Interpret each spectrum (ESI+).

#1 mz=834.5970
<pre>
mass=60.081; intensity=1631; ion=C3H10N+
mass=71.073; intensity=862
mass=86.096; intensity=6777; ion=C5H12N+
mass=98.984; intensity=623; ion=H4O4P+
mass=125.000; intensity=4597; ion=C2H6O4P+
mass=184.073; intensity=10000; ion=C5H15NO4P+
mass=185.077; intensity=211
mass=834.592; intensity=1580; ion=precursor
</pre>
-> [M+H]+ of PC 40:6, C48H84NO8P (rule-based lipid annotation). Sum composition; the individual chains are not resolved. It comes off at 834 s.

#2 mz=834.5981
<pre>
mass=60.081; intensity=1420; ion=C3H10N+
mass=71.073; intensity=773
mass=86.096; intensity=6396; ion=C5H12N+
mass=87.100; intensity=412
mass=98.984; intensity=438; ion=H4O4P+
mass=104.107; intensity=354
mass=125.000; intensity=4302; ion=C2H6O4P+
mass=184.073; intensity=10000; ion=C5H15NO4P+
mass=834.599; intensity=1399; ion=precursor
</pre>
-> Lipid: PC 40:6 (C48H84NO8P, [M+H]+). Only the total of carbons and double bonds is known. It comes off at 784 s.

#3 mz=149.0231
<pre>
mass=50.016; intensity=1147; ion=C4H2+•
mass=53.002; intensity=2529; ion=C3HO+ loss of C5H4O2
mass=65.039; intensity=10000; ion=C5H5+ loss of C3O3
mass=67.935; intensity=603
mass=91.054; intensity=2003
mass=106.905; intensity=724
mass=108.904; intensity=1310
mass=111.044; intensity=651
mass=121.028; intensity=1140; ion=C7H5O2+ loss of CO
mass=149.023; intensity=9683; ion=precursor
</pre>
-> Composition C8H5O3+; not identified further. May be an in-source fragment. Estimated probability 1.00. It comes off at 783 s.

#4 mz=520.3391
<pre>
mass=56.050; intensity=1248; ion=C3H6N+
mass=60.081; intensity=3328; ion=C3H10N+
mass=67.054; intensity=674; ion=C5H7+
mass=71.073; intensity=3574
mass=86.096; intensity=4353; ion=C5H12N+
mass=98.984; intensity=2678; ion=H4O4P+
mass=104.107; intensity=10000; ion=C5H14NO+
mass=125.000; intensity=1373; ion=C2H6O4P+
mass=184.073; intensity=9033; ion=C5H15NO4P+
mass=520.340; intensity=5332; ion=precursor
</pre>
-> lysophosphatidylcholine; LPC 18:2; C26H50NO7P; [M+H]+. The chain is known only by its carbons and double bonds. It comes off at 777 s.

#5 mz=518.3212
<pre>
mass=60.081; intensity=1449; ion=C3H10N+
mass=71.073; intensity=1608
mass=86.096; intensity=2717; ion=C5H12N+
mass=91.922; intensity=514
mass=104.107; intensity=10000; ion=C5H14NO+
mass=146.982; intensity=2283; ion=C2H5NaO4P+
mass=313.273; intensity=545; ion=C19H37O3+
mass=459.247; intensity=3276; ion=C21H41NaO7P+ loss of C3H9N
mass=460.251; intensity=489
mass=518.322; intensity=6299; ion=precursor
</pre>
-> LPC 16:0, C24H50NO7P, [M+Na]+ (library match). Branching and the place of the chain on the backbone are not determined. Compound class: lysophosphatidylcholine. It comes off at 872 s.

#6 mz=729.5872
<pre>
mass=60.081; intensity=1279; ion=C3H10N+
mass=71.073; intensity=660
mass=86.096; intensity=5200; ion=C5H12N+
mass=98.984; intensity=1124; ion=H4O4P+
mass=104.107; intensity=550; ion=C5H14NO+
mass=125.000; intensity=3618; ion=C2H6O4P+
mass=184.073; intensity=10000; ion=C5H15NO4P+
mass=185.076; intensity=205
mass=729.587; intensity=485; ion=precursor
</pre>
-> Level 3: SM 36:2;O2 | C41H81N2O6P | [M+H]+. It comes off at 808 s.

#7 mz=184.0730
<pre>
mass=55.055; intensity=8002; ion=C4H7+
mass=55.935; intensity=2285
mass=57.070; intensity=3423; ion=C4H9+
mass=57.935; intensity=4469
mass=69.070; intensity=4682; ion=C5H9+
mass=71.073; intensity=2779
mass=86.096; intensity=5583; ion=C5H12N+ loss of H3PO4
mass=98.984; intensity=4314; ion=H4O4P+ loss of C5H11N
mass=125.000; intensity=2647; ion=C2H6O4P+ loss of C3H9N
mass=184.073; intensity=10000; ion=precursor
</pre>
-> Composition C5H15NO4P+; not identified further. May be an in-source fragment. Estimated probability 0.98. It comes off at 799 s.

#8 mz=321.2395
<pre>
mass=55.055; intensity=635; ion=C4H7+
mass=67.054; intensity=3630; ion=C5H7+
mass=75.979; intensity=448
mass=79.054; intensity=463; ion=C6H7+
mass=81.070; intensity=2152; ion=C6H9+
mass=93.070; intensity=574; ion=C7H9+
mass=95.086; intensity=2046; ion=C7H11+
mass=156.998; intensity=516
mass=208.073; intensity=428
mass=321.241; intensity=10000; ion=precursor
</pre>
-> Composition C18H34NaO3+; not identified further. Another ion of the same compound would help confirm this. Estimated probability 0.98. It comes off at 833 s.

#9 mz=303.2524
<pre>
mass=56.965; intensity=2444
mass=57.070; intensity=10000; ion=C4H9+
mass=67.054; intensity=2238; ion=C5H7+
mass=69.070; intensity=2153; ion=C5H9+
mass=71.086; intensity=5928; ion=C5H11+
mass=85.101; intensity=1399; ion=C6H13+
mass=95.086; intensity=3455; ion=C7H11+
mass=109.101; intensity=2373; ion=C8H13+
mass=211.206; intensity=3494; ion=C14H27O+ loss of C3H8O3
mass=285.243; intensity=5991; ion=C17H33O3+ loss of H2O
</pre>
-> Lipid MG 14:0 (C17H34O4, [M+H]+), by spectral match. Compound class: monoacylglycerol. It comes off at 852 s.

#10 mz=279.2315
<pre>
mass=55.055; intensity=1342; ion=C4H7+
mass=57.070; intensity=731; ion=C4H9+
mass=65.039; intensity=651; ion=C5H5+
mass=67.054; intensity=10000; ion=C5H7+
mass=69.070; intensity=658; ion=C5H9+
mass=81.070; intensity=7319; ion=C6H9+
mass=95.085; intensity=5088; ion=C7H11+
mass=109.101; intensity=3203; ion=C8H13+
mass=137.132; intensity=697; ion=C10H17+
mass=279.232; intensity=3132; ion=precursor
</pre>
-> Composition C18H31O2+; not identified further. Likely class: Fatty Acyls. Estimated probability 1.00. It comes off at 872 s.

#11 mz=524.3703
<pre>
mass=56.050; intensity=245
mass=60.081; intensity=978; ion=C3H10N+
mass=71.073; intensity=2104
mass=86.096; intensity=2683; ion=C5H12N+
mass=98.984; intensity=2206; ion=H4O4P+
mass=104.107; intensity=1532; ion=C5H14NO+
mass=125.000; intensity=1558; ion=C2H6O4P+
mass=184.073; intensity=10000; ion=C5H15NO4P+
mass=185.077; intensity=464
mass=524.371; intensity=2634; ion=precursor
</pre>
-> Level 3: LPC 18:0 | C26H54NO7P | [M+H]+. It comes off at 797 s.

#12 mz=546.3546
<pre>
mass=56.050; intensity=827; ion=C3H6N+
mass=58.065; intensity=645; ion=C3H8N+
mass=60.081; intensity=3130; ion=C3H10N+
mass=71.073; intensity=3357
mass=86.096; intensity=5083; ion=C5H12N+
mass=98.984; intensity=2371; ion=H4O4P+
mass=104.107; intensity=10000; ion=C5H14NO+
mass=125.000; intensity=1722; ion=C2H6O4P+
mass=184.073; intensity=8242; ion=C5H15NO4P+
mass=546.356; intensity=3867; ion=precursor
</pre>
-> Fragments are those of a lysophosphatidylcholine. Mass fits LPC 20:3, C28H52NO7P, as [M+H]+. It comes off at 824 s.

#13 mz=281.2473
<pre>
mass=55.055; intensity=9805; ion=C4H7+
mass=57.070; intensity=6396; ion=C4H9+
mass=67.054; intensity=5366; ion=C5H7+
mass=69.070; intensity=10000; ion=C5H9+
mass=71.086; intensity=5874; ion=C5H11+
mass=81.070; intensity=9072; ion=C6H9+
mass=83.085; intensity=9854; ion=C6H11+
mass=85.101; intensity=5366; ion=C6H13+
mass=95.085; intensity=7192; ion=C7H11+
mass=97.101; intensity=5640; ion=C7H13+
</pre>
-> Composition C18H33O2+; not identified further. Likely class: Fatty Acyls. Estimated probability 1.00. It comes off at 833 s.

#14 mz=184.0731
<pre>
mass=53.003; intensity=2886; ion=C3HO+
mass=55.055; intensity=10000; ion=C4H7+
mass=57.070; intensity=4740; ion=C4H9+
mass=57.935; intensity=5440
mass=67.054; intensity=2552; ion=C5H7+
mass=69.070; intensity=6177; ion=C5H9+
mass=71.073; intensity=3112
mass=86.096; intensity=6848; ion=C5H12N+ loss of H3PO4
mass=98.984; intensity=7779; ion=H4O4P+ loss of C5H11N
mass=184.073; intensity=9306; ion=precursor
</pre>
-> Composition C5H15NO4P+; not identified further. May be an in-source fragment. Estimated probability 0.98. It comes off at 822 s.

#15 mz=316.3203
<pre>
mass=53.002; intensity=267
mass=55.055; intensity=234; ion=C4H7+
mass=57.070; intensity=3208; ion=C4H9+
mass=70.065; intensity=2261
mass=71.086; intensity=1073; ion=C5H11+
mass=85.101; intensity=688; ion=C6H13+
mass=88.076; intensity=3716
mass=106.086; intensity=3701
mass=271.078; intensity=193
mass=316.321; intensity=10000; ion=precursor
</pre>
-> Composition C19H42NO2+; not identified further. Estimated probability 1.00. It comes off at 795 s.

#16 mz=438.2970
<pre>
mass=55.055; intensity=938; ion=C4H7+
mass=58.065; intensity=575; ion=C3H8N+
mass=71.073; intensity=525
mass=98.984; intensity=1227; ion=H4O4P+
mass=155.010; intensity=531; ion=C3H8O5P+
mass=197.867; intensity=527
mass=266.284; intensity=5581; ion=C18H36N+
mass=267.287; intensity=791
mass=284.293; intensity=1954
mass=438.297; intensity=10000; ion=precursor
</pre>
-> Likely formula C21H44NO6P ([M+H]+, ion C21H45NO6P+). Likely class: Glycerophospholipids. Estimated probability 0.92. It comes off at 807 s.
Chance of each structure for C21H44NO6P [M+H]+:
- CCCCCCCCCCCCCCC=CNCCOP(=O)(O)OCC(O)CO (in silico) 0.06
- CCCCCCCCCCCCCCC=COCC(CO)OP(=O)(O)OCCN 0.05
- other 0.89

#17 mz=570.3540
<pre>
mass=56.050; intensity=607; ion=C3H6N+
mass=60.081; intensity=2532; ion=C3H10N+
mass=67.054; intensity=221
mass=71.073; intensity=2512
mass=86.096; intensity=3850; ion=C5H12N+
mass=98.984; intensity=1970; ion=H4O4P+
mass=104.107; intensity=10000; ion=C5H14NO+
mass=125.000; intensity=1681; ion=C2H6O4P+
mass=184.073; intensity=8125; ion=C5H15NO4P+
mass=570.355; intensity=3203; ion=precursor
</pre>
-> Lipid: LPC 22:5 (C30H52NO7P, [M+H]+). It comes off at 788 s.

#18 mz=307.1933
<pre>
mass=55.018; intensity=2191; ion=C3H3O+
mass=57.070; intensity=3706; ion=C4H9+
mass=71.085; intensity=2749; ion=C5H11+
mass=74.990; intensity=870; ion=C2H3OS+
mass=85.101; intensity=511; ion=C6H13+
mass=102.985; intensity=6006; ion=C3H3O2S+
mass=120.995; intensity=10000; ion=C3H5O3S+
mass=139.006; intensity=443; ion=C3H7O4S+
mass=203.989; intensity=392
mass=263.278; intensity=380
</pre>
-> Likely formula C15H30O4S ([M+H]+, ion C15H31O4S+). Estimated probability 0.99. It comes off at 836 s.
Chance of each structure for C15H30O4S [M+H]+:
- 3-dodecylsulfonylpropanoic acid, CCCCCCCCCCCCS(=O)(=O)CCC(=O)O 0.16
- other 0.84

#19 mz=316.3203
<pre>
mass=57.070; intensity=1752; ion=C4H9+
mass=70.065; intensity=3052
mass=71.086; intensity=952; ion=C5H11+
mass=85.101; intensity=307; ion=C6H13+
mass=88.076; intensity=3394
mass=102.091; intensity=556
mass=106.086; intensity=1694
mass=184.074; intensity=354
mass=298.309; intensity=308; ion=C19H40NO+ loss of H2O
mass=316.321; intensity=10000; ion=precursor
</pre>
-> Composition C19H42NO2+; not identified further. Estimated probability 1.00. It comes off at 822 s.

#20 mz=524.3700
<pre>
mass=58.065; intensity=507; ion=C3H8N+
mass=60.081; intensity=2101; ion=C3H10N+
mass=71.073; intensity=3799
mass=86.096; intensity=4094; ion=C5H12N+
mass=91.924; intensity=772
mass=98.984; intensity=2942; ion=H4O4P+
mass=104.107; intensity=5732; ion=C5H14NO+
mass=125.000; intensity=1279; ion=C2H6O4P+
mass=184.073; intensity=10000; ion=C5H15NO4P+
mass=524.372; intensity=3926; ion=precursor
</pre>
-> Level 3: LPC 18:0 | C26H54NO7P | [M+H]+. It comes off at 835 s.

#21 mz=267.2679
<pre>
mass=55.055; intensity=2576; ion=C4H7+
mass=57.070; intensity=10000; ion=C4H9+
mass=67.054; intensity=4062; ion=C5H7+
mass=69.070; intensity=1932; ion=C5H9+
mass=71.086; intensity=5693; ion=C5H11+
mass=81.070; intensity=3943; ion=C6H9+
mass=83.086; intensity=1899; ion=C6H11+
mass=85.101; intensity=3030; ion=C6H13+
mass=95.086; intensity=4983; ion=C7H11+
mass=109.101; intensity=1996; ion=C8H13+
</pre>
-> Composition C18H35O+; not identified further. Estimated probability 1.00. It comes off at 788 s.
Chance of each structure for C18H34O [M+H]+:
- octadec-1-yn-3-ol, C#CC(O)CCCCCCCCCCCCCCC 0.05
- octadec-1-en-5-one, C=CCCC(=O)CCCCCCCCCCCCC 0.05
- octadec-17-en-6-one, C=CCCCCCCCCCCC(=O)CCCCC 0.04
- other 0.86

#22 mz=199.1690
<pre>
mass=51.023; intensity=1837; ion=C4H3+
mass=53.039; intensity=2153; ion=C4H5+
mass=55.055; intensity=9266; ion=C4H7+
mass=57.070; intensity=3207; ion=C4H9+
mass=69.070; intensity=10000; ion=C5H9+
mass=74.096; intensity=2468
mass=83.086; intensity=1800; ion=C6H11+
mass=95.049; intensity=2865; ion=C6H7O+
mass=111.117; intensity=4644; ion=C8H15+ loss of C4H8O2
mass=141.001; intensity=2075
</pre>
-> Likely formula C12H22O2 ([M+H]+, ion C12H23O2+). Estimated probability 0.98. It comes off at 836 s.
Chance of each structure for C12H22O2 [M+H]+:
- Citronellyloxyacetaldehyde, CC(C)=CCCC(C)CCOCC=O 0.20
- Citronellyl acetate, CC(=O)OCCC(C)CCC=C(C)C 0.09
- other 0.71

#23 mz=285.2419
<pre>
mass=53.003; intensity=709; ion=C3HO+
mass=55.055; intensity=971; ion=C4H7+
mass=57.034; intensity=3442; ion=C3H5O+
mass=57.070; intensity=8345; ion=C4H9+
mass=69.070; intensity=800; ion=C5H9+
mass=71.086; intensity=4170; ion=C5H11+
mass=81.070; intensity=1704; ion=C6H9+
mass=85.101; intensity=611; ion=C6H13+
mass=95.085; intensity=1783; ion=C7H11+
mass=285.242; intensity=10000; ion=precursor
</pre>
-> Composition C17H33O3+; not identified further. Likely class: Glycerolipids. Estimated probability 1.00. It comes off at 853 s.

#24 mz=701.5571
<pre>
mass=60.081; intensity=1066; ion=C3H10N+
mass=71.073; intensity=776
mass=86.096; intensity=4558; ion=C5H12N+
mass=98.984; intensity=757; ion=H4O4P+
mass=104.107; intensity=396
mass=125.000; intensity=3518; ion=C2H6O4P+
mass=184.073; intensity=10000; ion=C5H15NO4P+
mass=185.076; intensity=272
mass=701.555; intensity=521; ion=precursor
</pre>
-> Lipid: SM 34:2;O2 (C39H77N2O6P, [M+H]+). It comes off at 779 s.

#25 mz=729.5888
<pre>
mass=60.081; intensity=1188; ion=C3H10N+
mass=71.073; intensity=943
mass=86.096; intensity=4766; ion=C5H12N+
mass=98.984; intensity=914; ion=H4O4P+
mass=104.107; intensity=542; ion=C5H14NO+
mass=125.000; intensity=3516; ion=C2H6O4P+
mass=184.073; intensity=10000; ion=C5H15NO4P+
mass=185.077; intensity=350
mass=198.968; intensity=228
mass=729.592; intensity=447; ion=precursor
</pre>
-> Fragments are those of a sphingomyelin. Mass fits SM 36:2;O2, C41H81N2O6P, as [M+H]+. Only the total of carbons and double bonds is known. It comes off at 780 s.

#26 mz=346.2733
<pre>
mass=55.055; intensity=3474; ion=C4H7+
mass=55.935; intensity=430
mass=65.039; intensity=734; ion=C5H5+
mass=83.085; intensity=1434; ion=C6H11+
mass=92.049; intensity=1824; ion=C6H6N+
mass=184.073; intensity=421
mass=264.196; intensity=10000; ion=C16H26NO2+ loss of C6H10
mass=265.200; intensity=944
mass=315.921; intensity=552
mass=346.274; intensity=9209; ion=precursor
</pre>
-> Composition C22H36NO2+; not identified further. Estimated probability 0.98. It comes off at 815 s.

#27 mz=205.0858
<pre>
mass=53.002; intensity=746; ion=C3HO+
mass=55.935; intensity=893
mass=57.070; intensity=1996; ion=C4H9+
mass=65.039; intensity=3008; ion=C5H5+
mass=93.033; intensity=586; ion=C6H5O+
mass=113.964; intensity=688
mass=121.028; intensity=1599; ion=C7H5O2+ loss of C5H8O
mass=131.974; intensity=612
mass=149.023; intensity=10000; ion=C8H5O3+ loss of C4H8
mass=150.026; intensity=1010
</pre>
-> Composition C12H13O3+; not identified further. Likely class: Benzene and substituted derivatives. Estimated probability 1.00. It comes off at 794 s.

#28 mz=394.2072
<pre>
mass=55.055; intensity=2172; ion=C4H7+
mass=57.070; intensity=2454; ion=C4H9+
mass=58.995; intensity=1525; ion=C2H3S+
mass=69.070; intensity=2766; ion=C5H9+
mass=71.085; intensity=1472; ion=C5H11+
mass=74.006; intensity=7715; ion=C2H4NS+
mass=83.085; intensity=1464; ion=C6H11+
mass=97.101; intensity=2563; ion=C7H13+
mass=120.011; intensity=1819; ion=C3H6NO2S+
mass=394.208; intensity=10000; ion=precursor
</pre>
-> Likely formula C18H35NO4S2 ([M+H]+, ion C18H36NO4S2+). Estimated probability 0.94. It comes off at 777 s.
Chance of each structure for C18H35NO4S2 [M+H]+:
- CCCCCCCCCCCCOC(=O)CCSSCC(N)C(=O)O (in silico) 0.21
- other 0.79

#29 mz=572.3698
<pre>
mass=56.050; intensity=397
mass=60.081; intensity=2590; ion=C3H10N+
mass=71.073; intensity=2849
mass=86.096; intensity=4509; ion=C5H12N+
mass=98.984; intensity=2242; ion=H4O4P+
mass=104.107; intensity=10000; ion=C5H14NO+
mass=125.000; intensity=850; ion=C2H6O4P+
mass=184.073; intensity=6924; ion=C5H15NO4P+
mass=290.114; intensity=363
mass=572.370; intensity=4756; ion=precursor
</pre>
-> Fragments are those of a lysophosphatidylcholine. Mass fits LPC 22:4, C30H54NO7P, as [M+H]+. It comes off at 872 s.

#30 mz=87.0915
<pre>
mass=56.049; intensity=905; ion=C3H6N+ loss of CH5N
mass=60.935; intensity=1135
mass=65.097; intensity=1061
mass=70.065; intensity=10000; ion=C4H8N+ loss of NH3
mass=71.049; intensity=1581
mass=87.092; intensity=9033; ion=precursor
</pre>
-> Composition C4H11N2+; not identified further. Estimated probability 1.00. It comes off at 856 s.
Chance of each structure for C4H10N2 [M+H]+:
- Piperazine, C1CNCCN1 0.32
- 1-Aminopyrrolidine, NN1CCCC1 0.04
- butanimidamide, CCCC(=N)N 0.03
- other 0.61

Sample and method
Source: Homo sapiens
MS platform: Q Exactive
Sample: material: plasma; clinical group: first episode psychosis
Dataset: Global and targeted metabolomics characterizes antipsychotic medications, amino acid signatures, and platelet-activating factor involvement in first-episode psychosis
